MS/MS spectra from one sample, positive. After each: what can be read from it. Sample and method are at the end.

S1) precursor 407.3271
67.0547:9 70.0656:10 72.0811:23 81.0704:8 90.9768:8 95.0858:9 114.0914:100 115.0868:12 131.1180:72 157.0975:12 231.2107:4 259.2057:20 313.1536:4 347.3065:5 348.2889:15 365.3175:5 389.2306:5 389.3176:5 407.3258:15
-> Likely formula C24H42N2O3 ([M+H]+, ion C24H43N2O3+). Confidence 0.71. tR 5.2 min.
Peaks:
  67.0547 = C5H7+
  70.0656 = C4H8N+
  72.0811 = C4H10N+
  81.0704 = C6H9+
  95.0858 = C7H11+
  114.0914 = C6H12NO+
  115.0868 = C5H11N2O+
  131.1180 = C6H15N2O+
  157.0975 = C7H13N2O2+
  231.2107 = C17H27+
  259.2057 = C18H27O+
  347.3065 = C22H39N2O+ (loss of C2H4O2)
  348.2889 = C22H38NO2+ (loss of C2H5NO)
  365.3175 = C22H41N2O2+ (loss of C2H2O)
  389.3176 = C24H41N2O2+ (loss of H2O)
  407.3258 = precursor

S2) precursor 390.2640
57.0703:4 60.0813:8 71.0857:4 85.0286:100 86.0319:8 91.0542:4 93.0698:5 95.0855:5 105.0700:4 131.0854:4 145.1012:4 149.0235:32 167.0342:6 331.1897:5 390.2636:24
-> The ion is C23H36NO4+. Confidence 0.99. tR 5.3 min.
Peaks:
  57.0703 = C4H9+
  60.0813 = C3H10N+
  71.0857 = C5H11+
  85.0286 = C4H5O2+
  91.0542 = C7H7+
  93.0698 = C7H9+
  95.0855 = C7H11+
  105.0700 = C8H9+
  131.0854 = C10H11+
  145.1012 = C11H13+
  149.0235 = C8H5O3+
  167.0342 = C8H7O4+
  331.1897 = C20H27O4+ (loss of C3H9N)
  390.2636 = precursor

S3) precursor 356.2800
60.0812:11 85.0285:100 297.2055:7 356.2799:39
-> Lipid: CAR 13:1 (C20H37NO4, [M+H]+). tR 5.3 min.
Peaks:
  60.0812 = C3H10N+
  85.0285 = C4H5O2+
  297.2055 = C17H29O4+ (loss of C3H9N)
  356.2799 = precursor

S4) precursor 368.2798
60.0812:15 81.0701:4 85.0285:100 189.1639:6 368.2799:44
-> acylcarnitine; CAR 14:2; C21H37NO4; [M+H]+. tR 5.3 min.
Peaks:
  60.0812 = C3H10N+
  81.0701 = C6H9+
  85.0285 = C4H5O2+
  189.1639 = C14H21+
  368.2799 = precursor

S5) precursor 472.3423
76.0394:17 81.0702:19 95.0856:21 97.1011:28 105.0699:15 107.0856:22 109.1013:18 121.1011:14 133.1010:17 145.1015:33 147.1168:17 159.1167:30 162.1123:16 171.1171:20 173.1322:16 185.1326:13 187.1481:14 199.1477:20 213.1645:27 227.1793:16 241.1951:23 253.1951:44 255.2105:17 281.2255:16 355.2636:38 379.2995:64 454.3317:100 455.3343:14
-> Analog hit: glycocholic acid | CC(CCC(=O)NCC(=O)O)C1CCC2C3C(O)CC4CC(O)CCC4(C)C3CC(O)C12C | [M+H-2H2O]+ | delta +42.0470 | +C3H6. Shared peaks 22, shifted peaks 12. Ion formula C29H46NO4+. The link is tentative. tR 5.3 min.
Peaks:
  76.0394 = C2H6NO2+
  81.0702 = C6H9+
  95.0856 = C7H11+
  105.0699 = C8H9+
  107.0856 = C8H11+
  109.1013 = C8H13+
  121.1011 = C9H13+
  133.1010 = C10H13+
  145.1015 = C11H13+
  147.1168 = C11H15+
  159.1167 = C12H15+
  171.1171 = C13H15+
  173.1322 = C13H17+
  185.1326 = C14H17+
  187.1481 = C14H19+
  199.1477 = C15H19+
  213.1645 = C16H21+
  227.1793 = C17H23+
  241.1951 = C18H25+
  253.1951 = C19H25+
  255.2105 = C19H27+
  281.2255 = C21H29+
  379.2995 = C27H39O+ (loss of C2H7NO3)
  454.3317 = C29H44NO3+ (loss of H2O)

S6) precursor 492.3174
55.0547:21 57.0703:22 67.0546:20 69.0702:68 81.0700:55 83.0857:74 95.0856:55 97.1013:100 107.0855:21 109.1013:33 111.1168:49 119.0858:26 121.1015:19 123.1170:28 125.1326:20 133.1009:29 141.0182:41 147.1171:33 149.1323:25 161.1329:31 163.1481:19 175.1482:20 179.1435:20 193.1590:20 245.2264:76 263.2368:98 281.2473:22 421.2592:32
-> Likely formula C24H42O9 ([M+NH4]+, ion C24H46NO9+). Confidence 0.94. tR 5.3 min.
Possible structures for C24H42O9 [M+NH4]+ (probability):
  CCCCCCC(CC=CCCCCCCCC(=O)O)OC1OC(C(=O)O)C(O)C(O)C1O (in silico) (0.08)
  CCCCCCCCC=CC(CCCCCCC(=O)O)OC1OC(C(=O)O)C(O)C(O)C1O (in silico) (0.03)
  other (0.89)
Peaks:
  55.0547 = C4H7+
  57.0703 = C4H9+
  67.0546 = C5H7+
  69.0702 = C5H9+
  81.0700 = C6H9+
  83.0857 = C6H11+
  95.0856 = C7H11+
  97.1013 = C7H13+
  107.0855 = C8H11+
  109.1013 = C8H13+
  111.1168 = C8H15+
  119.0858 = C9H11+
  121.1015 = C9H13+
  123.1170 = C9H15+
  125.1326 = C9H17+
  133.1009 = C10H13+
  141.0182 = C6H5O4+
  147.1171 = C11H15+
  149.1323 = C11H17+
  161.1329 = C12H17+
  163.1481 = C12H19+
  175.1482 = C13H19+
  179.1435 = C12H19O+
  193.1590 = C13H21O+
  245.2264 = C18H29+
  263.2368 = C18H31O+
  281.2473 = C18H33O2+
  421.2592 = C24H37O6+ (loss of H9NO3)

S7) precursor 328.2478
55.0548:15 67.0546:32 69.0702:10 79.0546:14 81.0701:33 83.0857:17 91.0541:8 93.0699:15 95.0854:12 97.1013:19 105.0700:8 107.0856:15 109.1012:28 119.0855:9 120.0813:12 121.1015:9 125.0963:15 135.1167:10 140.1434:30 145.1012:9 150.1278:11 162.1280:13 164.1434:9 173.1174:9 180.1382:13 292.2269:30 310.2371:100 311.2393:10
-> The ion is C18H34NO4+. Confidence 0.99. tR 5.3 min.
Peaks:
  55.0548 = C4H7+
  67.0546 = C5H7+
  69.0702 = C5H9+
  79.0546 = C6H7+
  81.0701 = C6H9+
  83.0857 = C6H11+
  91.0541 = C7H7+
  93.0699 = C7H9+
  95.0854 = C7H11+
  97.1013 = C7H13+
  105.0700 = C8H9+
  107.0856 = C8H11+
  109.1012 = C8H13+
  119.0855 = C9H11+
  120.0813 = C8H10N+
  121.1015 = C9H13+
  125.0963 = C8H13O+
  135.1167 = C10H15+
  140.1434 = C9H18N+
  145.1012 = C11H13+
  150.1278 = C10H16N+
  162.1280 = C11H16N+
  164.1434 = C11H18N+
  173.1174 = C9H17O3+
  180.1382 = C11H18NO+
  292.2269 = C18H30NO2+ (loss of 2 H2O)
  310.2371 = C18H32NO3+ (loss of H2O)

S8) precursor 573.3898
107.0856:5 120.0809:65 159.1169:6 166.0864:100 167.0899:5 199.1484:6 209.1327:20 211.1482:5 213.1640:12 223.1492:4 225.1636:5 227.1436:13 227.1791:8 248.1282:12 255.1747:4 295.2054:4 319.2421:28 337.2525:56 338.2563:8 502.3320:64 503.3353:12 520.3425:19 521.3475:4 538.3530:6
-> Putatively Phe-CA (C33H49NO6, [M+NH4]+): C12CCC(C(C)CCC(=O)NC(Cc3ccccc3)C(=O)O)C1(C)C(O)CC1C2C(O)CC2CC(O)CCC21C. tR 5.3 min.
Peaks:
  107.0856 = C8H11+
  120.0809 = C8H10N+ phenylalanine immonium
  159.1169 = C12H15+
  166.0864 = C9H12NO2+ (*NC(Cc1ccccc1)C(=O)O)
  199.1484 = C15H19+
  209.1327 = C16H17+
  211.1482 = C16H19+
  213.1640 = C16H21+
  223.1492 = C17H19+
  225.1636 = C17H21+
  227.1436 = C16H19O+
  227.1791 = C17H23+
  248.1282 = C14H18NO3+ (*C(C)CCC(=O)NC(Cc1ccccc1)C(=O)O)
  255.1747 = C18H23O+
  295.2054 = C21H27O+
  319.2421 = C24H31+
  337.2525 = C24H33O+
  502.3320 = C33H44NO3+ (loss of H9NO3)
  520.3425 = C33H46NO4+ (loss of 2 H2O + NH3)
  538.3530 = C33H48NO5+ (loss of H2O + NH3)

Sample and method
Organism or sample type: Homo sapiens
MS platform: Q Exactive
Study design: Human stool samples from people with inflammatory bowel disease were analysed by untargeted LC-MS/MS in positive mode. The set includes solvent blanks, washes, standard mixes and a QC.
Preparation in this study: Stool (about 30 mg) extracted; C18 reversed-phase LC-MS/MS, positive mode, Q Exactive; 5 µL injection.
Material: feces
Method: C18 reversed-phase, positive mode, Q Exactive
Clinical group: inflammatory bowel disease
Title: SEED - Hyperbaric
Repository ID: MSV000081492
